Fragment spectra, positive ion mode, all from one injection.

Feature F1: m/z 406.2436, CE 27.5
Intense (above 50% of base peak) | 133.101 [C10H13+] 259.111
Moderate (15-50%) | 191.143 [C13H19O+] 105.070 [C8H9+] 173.133 [C13H17+] 124.039 107.086 [C8H11+] 69.002 81.070 [C6H9+] 131.086 [C10H11+] 149.096 [C10H13O+] 109.101 [C8H13+] 93.071 [C7H9+]
Faint (below 15%) | 388.207 76.022 91.055 [C7H7+] 116.017 109.065 [C7H9O+] 84.045 149.133 [C11H17+] 85.065 [C5H9O+] 95.086 [C7H11+]
Ion formula C19H36NO8+; adduct and structure open.

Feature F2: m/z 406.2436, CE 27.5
Intense (above 50% of base peak) | 133.101 [C10H13+] 191.143 [C13H19O+]
Moderate (15-50%) | 173.133 [C13H17+] 244.098 259.111 95.086 [C7H11+] 209.154 [C13H21O2+] 151.112 [C10H15O+] 226.087 81.071 [C6H9+] 69.034 [C4H5O+] 85.029 [C4H5O2+] 142.123
Faint (below 15%) | 105.071 [C8H9+] 107.086 [C8H11+] 109.065 [C7H9O+] 216.103 [C13H14NO2+] 155.034 [C7H7O4+] 81.034 [C5H5O+] 131.086 [C10H11+] 156.084 162.022
Likely formula C19H32O8 ([M+NH4]+, ion C19H36NO8+). Likely class: Prenol lipids.
Possible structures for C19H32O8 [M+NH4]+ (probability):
  CC(=O)CCC1=C(C)C(OC2OC(CO)C(O)C(O)C2O)C(O)CC1(C)C 0.06
  Icariside B8, CC(=O)CCC1=C(C)C(O)C(OC2OC(CO)C(O)C(O)C2O)CC1(C)C 0.06
  CC(=O)CCC1C(C)=CC(OC2OC(CO)C(O)C(O)C2O)C(O)C1(C)C 0.03
  other 0.85

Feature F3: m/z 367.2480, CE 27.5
Intense (above 50% of base peak) | 275.201 [C18H27O2+ loss of C3H8O3] 223.133 [C13H19O3+] 67.055 [C5H7+] 95.050 [C6H7O+] 79.055 [C6H7+] 81.071 [C6H9+] 93.070 [C7H9+] 55.055 [C4H7+] 107.086 [C8H11+] 95.086 [C7H11+] 149.096 [C10H13O+] 69.071 [C5H9+] 111.044 [C6H7O2+] 83.050 [C5H7O+] 83.086 [C6H11+] 91.055 [C7H7+] 163.112 [C11H15O+]
Moderate (15-50%) | 105.070 [C8H9+] 121.101 [C9H13+] 145.102 [C11H13+] 119.086 [C9H11+] 99.045 [C5H7O2+]
Ion formula C21H35O5+; adduct and structure open.

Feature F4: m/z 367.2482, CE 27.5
Intense (above 50% of base peak) | 81.071 [C6H9+] 183.138 [C11H19O2+] 167.107 [C10H15O2+] 69.071 [C5H9+] 149.096 [C10H13O+] 367.248 [C21H35O5+ precursor] 93.071 [C7H9+] 79.055 [C6H7+] 95.086 [C7H11+] 121.102 [C9H13+] 67.055 [C5H7+]
Moderate (15-50%) | 55.055 [C4H7+] 131.086 [C10H11+] 99.045 [C5H7O2+] 105.070 [C8H9+] 201.149 [C11H21O3+] 275.201 [C18H27O2+ loss of C3H8O3] 97.066 [C6H9O+] 211.133 [C12H19O3+] 97.029 [C5H5O2+] 113.060 [C6H9O2+] 111.045 [C6H7O2+]
Ion formula C21H35O5+; adduct and structure open.

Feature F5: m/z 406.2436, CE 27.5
Intense (above 50% of base peak) | 209.154 [C13H21O2+] 133.101 [C10H13+] 191.144 [C13H19O+] 149.096 [C10H13O+]
Moderate (15-50%) | 259.112 173.133 [C13H17+] 107.086 [C8H11+] 151.112 [C10H15O+] 153.091 [C9H13O2+] 121.101 [C9H13+] 83.050 [C5H7O+] 85.029 [C4H5O2+] 95.086 [C7H11+] 84.045
Faint (below 15%) | 81.071 [C6H9+] 93.070 [C7H9+] 135.117 [C10H15+] 162.022 149.133 [C11H17+] 105.070 [C8H9+] 109.102 [C8H13+] 76.022
Ion formula C19H36NO8+; adduct and structure open.

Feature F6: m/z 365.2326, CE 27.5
Intense (above 50% of base peak) | 95.086 [C7H11+] 365.233 [C21H33O5+ precursor] 119.086 [C9H11+] 105.070 [C8H9+] 159.117 [C12H15+]
Moderate (15-50%) | 81.071 [C6H9+] 93.071 [C7H9+] 145.101 [C11H13+] 67.055 [C5H7+] 121.101 [C9H13+] 85.029 [C4H5O2+] 107.086 [C8H11+] 133.101 [C10H13+] 347.221 [C21H31O4+ loss of H2O] 131.086 [C10H11+] 69.034 [C4H5O+] 147.117 [C11H15+] 157.102 [C12H13+] 91.055 [C7H7+] 189.164 [C14H21+] 71.050 [C4H7O+] 329.211 [C21H29O3+ loss of 2 H2O]
Ion formula C21H33O5+; adduct and structure open.

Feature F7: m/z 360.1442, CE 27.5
Intense (above 50% of base peak) | 208.097 [C11H14NO3+] 191.070 [C11H11O3+]
Moderate (15-50%) | 360.145 [C19H22NO6+ precursor] 123.044 [C7H7O2+]
Faint (below 15%) | 163.076 [C10H11O2+] 190.086 [C11H12NO2+] 147.044 [C9H7O2+] 173.060 [C11H9O2+] 179.070 [C10H11O3+] 209.100 165.055 [C9H9O3+] 325.107 [C19H17O5+ loss of H2O + NH3] 121.065 [C8H9O+]
Ion formula C19H22NO6+; adduct and structure open.

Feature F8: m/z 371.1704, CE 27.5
Intense (above 50% of base peak) | 107.086 [C8H11+] 163.112 [C11H15O+] 105.070 [C8H9+] 191.107 [C12H15O2+] 93.070 [C7H9+]
Moderate (15-50%) | 145.101 [C11H13+] 121.065 [C8H9O+] 121.102 [C9H13+] 79.055 [C6H7+] 70.066 81.034 [C5H5O+] 135.117 [C10H15+] 119.086 [C9H11+] 91.055 [C7H7+] 69.034 [C4H5O+] 168.066 99.045 [C5H7O2+] 181.123 [C11H17O2+]
Faint (below 15%) | 81.071 [C6H9+] 209.118 [C12H17O3+] 109.029 [C6H5O2+] 149.096 [C10H13O+]
Best formula C18H26O8 as [M+H]+; not identified further.

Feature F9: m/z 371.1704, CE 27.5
Intense (above 50% of base peak) | 107.086 [C8H11+] 163.112 [C11H15O+] 105.070 [C8H9+] 191.107 [C12H15O2+] 93.070 [C7H9+]
Moderate (15-50%) | 145.101 [C11H13+] 121.065 [C8H9O+] 121.102 [C9H13+] 79.055 [C6H7+] 70.066 81.034 [C5H5O+] 135.117 [C10H15+] 119.086 [C9H11+] 91.055 [C7H7+] 69.034 [C4H5O+] 168.066 99.045 [C5H7O2+] 181.123 [C11H17O2+]
Faint (below 15%) | 81.071 [C6H9+] 209.118 [C12H17O3+] 109.029 [C6H5O2+] 149.096 [C10H13O+]
Level 4: C18H26O8 | [M+H]+.

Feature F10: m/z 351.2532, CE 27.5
Intense (above 50% of base peak) | 165.128 [C11H17O+] 351.253 [C21H35O4+ precursor]
Moderate (15-50%) | 71.086 [C5H11+] 179.143 [C12H19O+] 93.071 [C7H9+] 289.217 [C19H29O2+ loss of C2H6O2] 109.065 [C7H9O+] 81.071 [C6H9+] 67.055 [C5H7+] 99.081 [C6H11O+] 79.055 [C6H7+] 95.086 [C7H11+] 105.070 [C8H9+] 95.050 [C6H7O+] 91.055 [C7H7+] 69.071 [C5H9+] 107.086 [C8H11+] 121.101 [C9H13+] 135.117 [C10H15+]
Faint (below 15%) | 55.055 [C4H7+] 137.096 [C9H13O+] 119.086 [C9H11+]
Ion formula C21H35O4+; adduct and structure open.

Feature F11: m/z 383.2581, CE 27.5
Intense (above 50% of base peak) | 221.154 [C14H21O2+] 93.070 [C7H9+] 105.070 [C8H9+] 119.086 [C9H11+] 91.055 [C7H7+] 383.258 [C25H35O3+ precursor]
Moderate (15-50%) | 165.091 [C10H13O2+] 107.086 [C8H11+] 95.086 [C7H11+] 157.101 [C12H13+] 203.143 [C14H19O+] 121.101 [C9H13+] 151.076 [C9H11O2+] 81.071 [C6H9+] 145.101 [C11H13+] 133.101 [C10H13+] 123.081 [C8H11O+] 67.055 [C5H7+] 147.080 [C10H11O+] 79.055 [C6H7+] 142.078 [C11H10+•] 109.065 [C7H9O+]
Ion formula C25H35O3+; adduct and structure open. Likely class: Prenol lipids.

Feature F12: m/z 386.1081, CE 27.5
Intense (above 50% of base peak) | 178.050 [C9H8NO3+]
Moderate (15-50%) | 224.055 [C10H10NO5+] 206.045 [C10H8NO4+] 85.029 [C4H5O2+]
Faint (below 15%) | 164.034 [C8H6NO3+] 160.039 [C9H6NO2+] 132.045 [C8H6NO+] 220.061 [C11H10NO4+] 69.034 [C4H5O+] 97.029 [C5H5O2+] 179.054
Likely formula C16H19NO10 ([M+H]+, ion C16H20NO10+).

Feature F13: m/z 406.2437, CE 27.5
Intense (above 50% of base peak) | 227.164 [C13H23O3+] 91.055 [C7H7+] 209.154 [C13H21O2+] 259.111 191.143 [C13H19O+]
Moderate (15-50%) | 133.102 [C10H13+] 107.086 [C8H11+] 173.132 [C13H17+] 121.102 [C9H13+] 163.148 [C12H19+] 81.071 [C6H9+] 260.053 179.144 [C12H19O+] 105.071 [C8H9+] 119.086 [C9H11+] 95.086 [C7H11+] 93.070 [C7H9+] 149.097 [C10H13O+] 70.907 156.085 85.029 [C4H5O2+] 244.097
Likely formula C19H32O8 ([M+NH4]+, ion C19H36NO8+).

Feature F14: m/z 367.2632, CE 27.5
Intense (above 50% of base peak) | 119.086 [C9H11+] 81.071 [C6H9+] 105.070 [C8H9+] 93.070 [C7H9+] 91.055 [C7H7+] 107.086 [C8H11+] 95.086 [C7H11+] 133.101 [C10H13+] 67.055 [C5H7+] 131.086 [C10H11+] 79.055 [C6H7+] 121.102 [C9H13+] 145.101 [C11H13+]
Moderate (15-50%) | 157.101 [C12H13+] 109.102 [C8H13+] 95.050 [C6H7O+] 161.096 [C11H13O+] 143.086 [C11H11+] 69.071 [C5H9+] 55.055 [C4H7+] 159.117 [C12H15+] 147.117 [C11H15+]
Ion formula C25H35O2+; adduct and structure open. Likely class: Prenol lipids.
Possible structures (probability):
  CC(C=O)=CC=CC=C(C)C=CC=C(C)C=CC1C(C)=CC(O)CC1(C)C as [M+H]+ 0.19
  CC(C=O)=CC=CC=C(C)C=CC=C(C)C=CC1(O)C(C)(C)CCCC1(C)O as [M+H-H2O]+ 0.08
  other 0.73

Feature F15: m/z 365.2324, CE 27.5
Intense (above 50% of base peak) | 177.055 [C10H9O3+] 147.044 [C9H7O2+] 145.028 [C9H5O2+]
Moderate (15-50%) | 365.232 [C21H33O5+ precursor] 105.070 [C8H9+] 119.086 [C9H11+] 145.101 [C11H13+] 159.117 [C12H15+] 95.086 [C7H11+] 93.070 [C7H9+] 91.055 [C7H7+] 119.049 [C8H7O+] 189.164 [C14H21+] 107.086 [C8H11+] 131.086 [C10H11+] 117.034 [C8H5O+] 215.034 133.101 [C10H13+] 85.029 [C4H5O2+] 81.071 [C6H9+] 69.034 [C4H5O+] 147.117 [C11H15+]
Ion formula C21H33O5+; adduct and structure open.

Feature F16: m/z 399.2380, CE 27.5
Intense (above 50% of base peak) | 81.071 [C6H9+] 133.101 [C10H13+]
Moderate (15-50%) | 85.029 [C4H5O2+] 121.101 [C9H13+] 127.076 [C7H11O2+] 107.086 [C8H11+] 109.102 [C8H13+] 69.034 [C4H5O+] 105.070 [C8H9+] 219.174 99.081 [C6H11O+] 95.086 [C7H11+] 79.055 [C6H7+] 119.086 [C9H11+] 67.055 [C5H7+] 71.050 [C4H7O+] 93.070 [C7H9+] 131.086 [C10H11+] 145.102 [C11H13+] 91.055 [C7H7+] 147.117 [C11H15+] 81.034 [C5H5O+]
Ion formula C21H35O7+; adduct and structure open.

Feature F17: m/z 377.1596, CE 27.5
Intense (above 50% of base peak) | 163.076 [C10H11O2+] 151.039 [C8H7O3+] 107.050 [C7H7O+]
Moderate (15-50%) | 181.086 [C10H13O3+] 137.060 [C8H9O2+] 178.062 [C10H10O3+•] 103.055 [C8H7+] 135.081 [C9H11O+] 161.060 [C10H9O2+] 149.060 [C9H9O2+]
Faint (below 15%) | 196.073 [C10H12O4+•] 121.065 [C8H9O+] 195.066 [C10H11O4+] 189.091 [C12H13O2+] 79.055 [C6H7+] 135.044 [C8H7O2+] 91.055 [C7H7+] 153.055 [C8H9O3+] 207.102 [C12H15O3+] 105.070 [C8H9+] 95.050 [C6H7O+] 131.049 [C9H7O+]
Ion formula C20H25O7+; adduct and structure open.

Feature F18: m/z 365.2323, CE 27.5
Intense (above 50% of base peak) | 81.071 [C6H9+] 291.196 [C18H27O3+ loss of C3H6O2]
Moderate (15-50%) | 79.055 [C6H7+] 67.055 [C5H7+] 109.065 [C7H9O+] 111.044 [C6H7O2+] 93.070 [C7H9+] 119.086 [C9H11+] 83.050 [C5H7O+] 273.185 [C18H25O2+ loss of C3H8O3] 105.070 [C8H9+] 55.055 [C4H7+] 91.055 [C7H7+] 107.086 [C8H11+] 145.101 [C11H13+] 163.112 [C11H15O+] 121.101 [C9H13+] 95.050 [C6H7O+] 55.019 [C3H3O+] 95.086 [C7H11+]
Faint (below 15%) | 147.081 [C10H11O+] 111.081 [C7H11O+]
Ion formula C21H33O5+; adduct and structure open.

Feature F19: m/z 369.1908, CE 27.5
Intense (above 50% of base peak) | 189.127 [C13H17O+]
Moderate (15-50%) | 174.104 [C12H14O+•] 177.055 [C10H9O3+] 145.028 [C9H5O2+] 207.138 [C13H19O2+] 133.101 [C10H13+] 149.096 [C10H13O+] 191.143 [C13H19O+] 117.034 [C8H5O+] 159.080 [C11H11O+] 85.029 [C4H5O2+]
Faint (below 15%) | 119.086 [C9H11+] 136.076 151.112 [C10H15O+] 105.034 [C7H5O+] 161.132 [C12H17+] 163.112 [C11H15O+] 91.055 [C7H7+] 105.070 [C8H9+] 69.034 [C4H5O+] 107.086 [C8H11+] 97.029 [C5H5O2+]
Ion formula C19H29O7+; adduct and structure open.

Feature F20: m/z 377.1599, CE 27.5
Intense (above 50% of base peak) | 151.039 [C8H7O3+] 163.075 [C10H11O2+] 107.050 [C7H7O+]
Moderate (15-50%) | 181.086 [C10H13O3+] 137.060 [C8H9O2+] 103.055 [C8H7+] 178.063 [C10H10O3+•] 161.060 [C10H9O2+] 135.080 [C9H11O+] 79.055 [C6H7+]
Faint (below 15%) | 149.060 [C9H9O2+] 147.044 [C9H7O2+] 347.003 196.073 [C10H12O4+•] 121.065 [C8H9O+] 135.044 [C8H7O2+] 195.065 [C10H11O4+] 91.055 [C7H7+] 189.091 [C12H13O2+] 153.055 [C8H9O3+] 105.070 [C8H9+] 179.070 [C10H11O3+]
Ion formula C20H25O7+; adduct and structure open.

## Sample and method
Species named by the depositors: Persicaria chinensis
Mass spectrometer: Q Exactive
Data set: Reference metabolome of Persicaria chinensis, several tissues, redundant spectra removed
